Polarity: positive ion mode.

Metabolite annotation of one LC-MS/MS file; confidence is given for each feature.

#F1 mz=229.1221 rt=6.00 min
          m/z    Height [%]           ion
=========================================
      81.0698             4       C6H9+
      91.0540             3
      95.0853             3
     105.0698             8       C8H9+
     107.0851             5      C8H11+
     109.0647             3
     116.0274             6
     119.0855             4
     125.0959             6     C8H13O+
     129.0699             6      C10H9+
     131.0856             5 C10H11+ (C5H6O2 lost)
     133.1008             3
     141.0697             4 C11H9+ (C4H8O2 lost)
     142.0774             6
     143.0853            12 C11H11+ (C4H6O2 lost)
     145.1012             4
     147.1168             4
     153.0697             3
     155.0852            15 C12H11+ (C3H6O2 lost)
     157.1011            14 C12H13+ (C3H4O2 lost)
     159.0806             4 C11H11O+ (C4H6O lost)
     159.1168             3
     165.1276             4
     168.0930            25    C13H12+•
     169.1007             7 C13H13+ (C2H4O2 lost)
     172.0901            93
     173.1319             4 C13H17+ (C2O2 lost)
     183.1165           100 C14H15+ (CH2O2 lost)
     185.1325             5 C14H17+ (CO2 lost)
     187.0753             4 C12H11O2+ (C3H6 lost)
     187.1109             7 C13H15O+ (C2H2O lost)
     193.1011             5 C15H13+ (2 H2O lost)
     201.1268            12 C14H17O+ (CO lost)
     211.1118            19 C15H15O+ (H2O lost)
     211.1319             4
     229.1210            38 C15H17O2+ (precursor)
ID: Ion formula C15H17O2+; adduct and structure open.

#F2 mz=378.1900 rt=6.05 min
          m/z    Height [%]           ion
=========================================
      93.0698            27       C7H9+
      95.0853            31      C7H11+
     105.0698            28       C8H9+
     109.0646            45      C7H9O+
     119.0854            43      C9H11+
     121.1009            26
     123.0802            30     C8H11O+
     133.1006            29
     135.0806            36     C9H11O+
     145.1010            29
     157.1011            30     C12H13+
     159.1164            27     C12H15+
     161.0963            29    C11H13O+
     171.1174            39     C13H15+
     173.0964            37    C12H13O+
     175.1115            28    C12H15O+
     187.1117            29    C13H15O+
     199.1108            28    C14H15O+
     213.1265            26    C15H17O+
     227.1427            28    C16H19O+
     241.1225            28   C16H17O2+
     255.1384            29   C17H19O2+
     269.1530            45   C18H21O2+
     273.1472            35   C17H21O3+
     279.1373            29 C19H19O2+ (CH9NO4 lost)
     287.1642            31 C18H23O3+ (C2H5NO3 lost)
     297.1481            55 C19H21O3+ (CH7NO3 lost)
     301.1429            27 C18H21O4+ (C2H7NO2 lost)
     315.1582            91 C19H23O4+ (CH5NO2 lost)
     319.1535            28 C18H23O5+ (C2H5NO lost)
     333.1690            49 C19H25O5+ (CH3NO lost)
     343.1537            75 C20H23O5+ (H2O + NH3 lost)
     344.1558            37
     361.1641           100 C20H25O6+ (NH3 lost)
     361.2077            39
     362.1648            42
ID: Likely formula C20H24O6 ([M+NH4]+, ion C20H28NO6+).

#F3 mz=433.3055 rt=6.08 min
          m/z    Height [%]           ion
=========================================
      81.0698             1       C6H9+
      83.0491             1
      93.0697             3       C7H9+
      95.0490             1      C6H7O+
      95.0853             2      C7H11+
      96.0805             1
      98.0600             6     C5H8NO+
     105.0697             2       C8H9+
     107.0851             2      C8H11+
     109.0646             1      C7H9O+
     109.1009             1      C8H13+
     114.0916             2    C6H12NO+
     119.0856             2      C9H11+
     121.1008             2
     123.0801             1     C8H11O+
     133.1008             2
     136.1117             1     C9H14N+
     145.1009             1
     147.0805             1
     149.0959             1    C10H13O+
     151.0749             1    C9H11O2+
     157.1008             1     C12H13+
     161.0957             1    C11H13O+
     163.1111             1    C11H15O+
     164.1069            26   C10H14NO+
     166.1228             2   C10H16NO+
     173.1320             1     C13H17+
     176.1071             3   C11H14NO+
     178.1220             2   C11H16NO+
     199.1126             1
     281.1523             1
     397.2838             4 C25H37N2O2+ (2 H2O lost)
     415.1677             2
     415.2166             1
     415.2948            16 C25H39N2O3+ (H2O lost)
     433.3058           100 C25H41N2O4+ (precursor)
ID: Ion formula C25H41N2O4+; adduct and structure open.
